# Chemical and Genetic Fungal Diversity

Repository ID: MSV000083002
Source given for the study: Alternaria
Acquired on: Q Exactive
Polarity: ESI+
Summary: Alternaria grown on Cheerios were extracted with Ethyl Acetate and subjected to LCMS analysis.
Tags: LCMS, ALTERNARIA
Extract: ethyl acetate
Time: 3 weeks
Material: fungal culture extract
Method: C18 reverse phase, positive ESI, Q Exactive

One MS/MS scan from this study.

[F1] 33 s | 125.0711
{(55.055; 1) / (56.050; 1) / (79.054; 2) / (80.050; 2) = C5H6N+ loss of CH3NO / (81.045; 3) = C4H5N2+ loss of C2H4O / (81.070; 1) / (82.053; 33) / (83.049; 1) / (83.056; 1) / (83.060; 2) = C4H7N2+ loss of C2H2O / (84.960; 5) / (96.044; 1) / (96.068; 1) / (97.028; 2) / (97.065; 1) / (97.076; 3) = C5H9N2+ loss of CO / (98.060; 1) / (102.970; 1) / (107.060; 14) = C6H7N2+ loss of H2O / (108.044; 1) / (110.048; 1) / (125.071; 100) = precursor}
Annotation: C6H9N2O+; most likely C6H8N2O as [M+H]+. No structure assigned. Confidence 0.90.
